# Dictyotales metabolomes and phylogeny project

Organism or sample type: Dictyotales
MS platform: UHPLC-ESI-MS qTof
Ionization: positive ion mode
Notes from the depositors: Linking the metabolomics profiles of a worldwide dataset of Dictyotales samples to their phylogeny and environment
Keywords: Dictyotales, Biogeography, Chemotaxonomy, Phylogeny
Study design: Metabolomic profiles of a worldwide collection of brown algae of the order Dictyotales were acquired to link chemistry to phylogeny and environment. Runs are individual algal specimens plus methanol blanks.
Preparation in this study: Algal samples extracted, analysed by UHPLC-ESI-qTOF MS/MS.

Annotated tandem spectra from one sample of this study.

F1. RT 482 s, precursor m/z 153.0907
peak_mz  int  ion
111.0446  100  C6H7O2+
135.0853  21
55.0546  19  C4H7+
123.0140  16
148.9786  14
94.0419  13  C6H6O+•
107.0865  13
126.9685  13
139.9849  12
113.0228  11
Identity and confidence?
Composition C9H13O2+; not identified further. Confidence 1.00.

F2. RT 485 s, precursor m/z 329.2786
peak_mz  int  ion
284.2580  100  C17H34NO2+
98.0604  42  C5H8NO+
252.2305  41
84.0443  36  C4H6NO+
224.2356  34
329.2835  31  C18H37N2O3+ (precursor)
285.2569  19
144.0648  17  C6H10NO3+
123.0417  12
311.2741  12
What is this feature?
Composition C18H37N2O3+; not identified further. Confidence 0.91.

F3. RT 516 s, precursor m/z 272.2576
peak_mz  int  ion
272.2584  100  C16H34NO2+ (precursor)
104.0713  32  C4H10NO2+
58.0650  11  C3H8N+
57.0713  8
146.9791  4
250.0110  4
190.9728  4
117.0700  3
159.1167  3
193.0719  3
Annotation?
Composition C16H34NO2+; not identified further. Confidence 0.99.
Ranked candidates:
  2-(Dodecyldimethylammonio)acetate, CCCCCCCCCCCC[N+](C)(C)CC(=O)[O-] as [M+H]+: 0.24
  Dodecyl methacrylate, C=C(C)C(=O)OCCCCCCCCCCCC as [M+NH4]+: 0.09
  dodecyl 2-(dimethylamino)acetate, CCCCCCCCCCCCOC(=O)CN(C)C as [M+H]+: 0.05
  not listed: 0.62

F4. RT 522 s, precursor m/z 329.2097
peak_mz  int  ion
123.0440  100  C7H7O2+
135.0799  50  C9H11O+
206.1664  39  C14H22O+•
137.0967  25  C9H13O+
205.1581  15  C14H21O+
207.1761  14
329.2091  11  C21H29O3+ (precursor)
121.0642  10  C8H9O+
136.0862  9
311.2043  8
Annotation?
Ion C21H29O3+, likely [M+H]+ of C21H28O3; structure open. Confidence 0.94.
Ranked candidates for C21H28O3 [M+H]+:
  CC1=C(Cc2cc(O)ccc2O)C2(C)CCCC(C)(C)C2CC1=O: 0.26
  not listed: 0.74

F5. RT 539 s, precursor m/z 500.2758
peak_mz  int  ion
498.3777  100
359.2592  92  C23H35O3+
236.1491  36
360.2601  21
360.2694  21
81.0690  19  C6H9+
144.1041  16
100.1103  16
93.0693  14  C7H9+
107.0835  13
What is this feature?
Level 3: LPE 20:5 | C25H42NO7P | [M+H]+.

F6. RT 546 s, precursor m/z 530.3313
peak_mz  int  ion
259.2054  100  C18H27O+
351.2534  94  C21H35O4+
241.1955  67  C18H25+
161.1317  52  C12H17+
175.1479  44  C13H19+
133.1013  29  C10H13+
352.2544  22
119.0856  22  C9H11+
121.1012  22  C9H13+
135.1166  21  C10H15+
Which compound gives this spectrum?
Ion C27H48NO9+, likely [M+NH4]+ of C27H44O9; structure open. Confidence 0.95.

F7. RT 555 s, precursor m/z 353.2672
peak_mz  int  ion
261.2208  100  C18H29O+
95.0849  80  C7H11+
81.0696  52  C6H9+
109.1008  48  C8H13+
93.0700  46  C7H9+
107.0853  36  C8H11+
121.1011  34  C9H13+
135.1163  31  C10H15+
243.2107  26  C18H27+
262.2239  23
Best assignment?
Composition C21H37O4+; not identified further. Class: Fatty Acyls. Confidence 1.00.

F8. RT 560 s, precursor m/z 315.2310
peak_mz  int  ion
123.0440  100  C7H7O2+
191.1795  21  C14H23+
95.0855  11  C7H11+
109.1014  11  C8H13+
81.0700  8  C6H9+
137.0595  8  C8H9O2+
151.0753  7  C9H11O2+
124.0477  7
205.1952  6  C15H25+
163.0749  5  C10H11O2+
Annotation?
Ion C21H31O2+, likely [M+H]+ of C21H30O2; structure open. Confidence 0.89.
Ranked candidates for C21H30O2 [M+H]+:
  CC1=CCC2C(C)(C)CCCC2(C)C1Cc1cc(O)ccc1O: 0.10
  CC1CCC2C(C)(C)CCCC23Oc2ccc(O)cc2CC13C: 0.05
  CC1(C)CCCC2(C)C1CCC1(C)Oc3ccc(O)cc3CC12: 0.05
  CC1(C)CCCC2(C)C1CCC1(C)Oc3cccc(O)c3CC12: 0.04
  CC1CCC2=C(CCCC2(C)C)C1(C)Cc1cc(O)ccc1O: 0.03
  not listed: 0.73

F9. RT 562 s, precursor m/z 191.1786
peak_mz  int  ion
135.1165  100  C10H15+
107.0855  100  C8H11+
93.0696  98  C7H9+
121.1002  83  C9H13+
109.1023  62
95.0859  50  C7H11+
91.0538  48  C7H7+
149.1328  42  C11H17+
191.1773  35  C14H23+ (precursor)
83.0854  33  C6H11+
Best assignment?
Composition C14H23+; not identified further. Confidence 1.00.

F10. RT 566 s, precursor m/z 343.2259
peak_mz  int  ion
151.0390  100  C8H7O3+
343.2277  74  C22H31O3+ (precursor)
137.1326  21  C10H17+
95.0857  20  C7H11+
165.0550  19  C9H9O3+
161.0954  13  C11H13O+
123.1161  11  C9H15+
109.1021  11  C8H13+
152.0419  10
81.0700  9  C6H9+
What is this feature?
Ion C22H31O3+, likely [M+H]+ of C22H30O3; structure open. Confidence 0.81.
Ranked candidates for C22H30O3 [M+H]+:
  CC(C)=CCCC(C)=CCCC(C)=CCc1cc(C(=O)O)ccc1O: 0.25
  CC(C)=CCCC(C)=CCCC(C)=CCc1ccc(C(=O)O)c(O)c1: 0.04
  not listed: 0.71

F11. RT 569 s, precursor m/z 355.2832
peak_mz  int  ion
95.0853  100  C7H11+
81.0692  79  C6H9+
263.2358  72  C18H31O+
245.2284  56
109.1014  54  C8H13+
93.0695  49  C7H9+
337.2747  40  C21H37O3+
123.1158  32
133.1053  23
163.1462  22
What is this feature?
Composition C21H39O4+; not identified further. Confidence 1.00.

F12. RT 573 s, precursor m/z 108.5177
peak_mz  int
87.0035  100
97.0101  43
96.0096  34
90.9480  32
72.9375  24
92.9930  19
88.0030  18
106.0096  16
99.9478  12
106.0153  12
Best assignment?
Unknown.
